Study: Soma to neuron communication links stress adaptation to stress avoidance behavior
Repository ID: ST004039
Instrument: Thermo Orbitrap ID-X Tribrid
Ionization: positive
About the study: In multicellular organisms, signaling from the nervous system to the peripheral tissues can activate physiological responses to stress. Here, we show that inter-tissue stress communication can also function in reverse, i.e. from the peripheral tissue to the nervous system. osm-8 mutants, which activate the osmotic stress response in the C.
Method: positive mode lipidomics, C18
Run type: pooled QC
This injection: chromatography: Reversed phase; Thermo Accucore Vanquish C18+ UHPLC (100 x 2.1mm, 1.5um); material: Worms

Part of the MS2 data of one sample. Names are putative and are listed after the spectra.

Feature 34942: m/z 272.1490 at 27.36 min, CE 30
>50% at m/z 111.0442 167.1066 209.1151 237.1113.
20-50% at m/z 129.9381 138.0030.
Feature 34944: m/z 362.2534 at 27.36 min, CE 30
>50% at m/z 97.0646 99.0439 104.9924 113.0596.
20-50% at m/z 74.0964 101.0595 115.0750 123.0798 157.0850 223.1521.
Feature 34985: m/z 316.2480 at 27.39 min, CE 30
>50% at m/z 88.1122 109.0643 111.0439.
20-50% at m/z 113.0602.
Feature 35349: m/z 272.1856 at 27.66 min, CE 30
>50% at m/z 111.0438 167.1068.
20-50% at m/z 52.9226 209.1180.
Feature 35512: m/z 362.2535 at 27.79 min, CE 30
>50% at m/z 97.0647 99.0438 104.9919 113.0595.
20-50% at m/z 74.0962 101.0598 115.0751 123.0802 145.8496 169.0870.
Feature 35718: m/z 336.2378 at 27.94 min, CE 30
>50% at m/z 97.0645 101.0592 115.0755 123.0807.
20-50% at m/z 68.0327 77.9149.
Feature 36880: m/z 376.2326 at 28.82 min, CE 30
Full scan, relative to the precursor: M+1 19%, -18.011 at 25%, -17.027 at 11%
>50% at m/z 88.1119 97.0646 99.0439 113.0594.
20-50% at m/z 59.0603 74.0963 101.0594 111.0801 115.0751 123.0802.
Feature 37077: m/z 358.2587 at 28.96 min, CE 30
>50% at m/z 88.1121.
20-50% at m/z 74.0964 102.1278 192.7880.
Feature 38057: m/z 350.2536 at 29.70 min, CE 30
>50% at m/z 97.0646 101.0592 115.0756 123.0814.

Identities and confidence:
34942 (272.1490): Ion C13H22NO5+, likely [M+NH4]+ of C13H18O5; structure open.
Peak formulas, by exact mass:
111.0442: C6H7O2+
167.1066: C10H15O2+
237.1113: C13H17O4+ (loss of H2O + NH3)
34944 (362.2534): The ion is C18H36NO6+.
Peak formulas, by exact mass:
74.0964: C4H12N+
97.0646: C6H9O+
99.0439: C5H7O2+
101.0595: C5H9O2+
113.0596: C6H9O2+
115.0750: C6H11O2+
123.0798: C8H11O+
157.0850: C8H13O3+
34985 (316.2480): The ion is C17H34NO4+.
Peak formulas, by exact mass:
88.1122: C5H14N+
109.0643: C7H9O+
111.0439: C6H7O2+
113.0602: C6H9O2+
35349 (272.1856): The ion is C14H26NO4+.
Peak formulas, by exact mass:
111.0438: C6H7O2+
167.1068: C10H15O2+
35512 (362.2535): The ion is C18H36NO6+.
Peak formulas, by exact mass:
74.0962: C4H12N+
97.0647: C6H9O+
99.0438: C5H7O2+
101.0598: C5H9O2+
113.0595: C6H9O2+
115.0751: C6H11O2+
123.0802: C8H11O+
35718 (336.2378): The ion is C16H34NO6+.
Peak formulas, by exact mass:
97.0645: C6H9O+
101.0592: C5H9O2+
115.0755: C6H11O2+
123.0807: C8H11O+
36880 (376.2326): Ion formula probably C18H34NO7+.
Peak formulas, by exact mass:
97.0646: C6H9O+
99.0439: C5H7O2+
101.0594: C5H9O2+
111.0801: C7H11O+
113.0594: C6H9O2+
115.0751: C6H11O2+
123.0802: C8H11O+
37077 (358.2587): The ion is C19H36NO5+.
Peak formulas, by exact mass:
74.0964: C4H12N+
88.1121: C5H14N+
102.1278: C6H16N+
38057 (350.2536): The ion is C17H36NO6+.
Peak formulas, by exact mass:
97.0646: C6H9O+
101.0592: C5H9O2+
115.0756: C6H11O2+
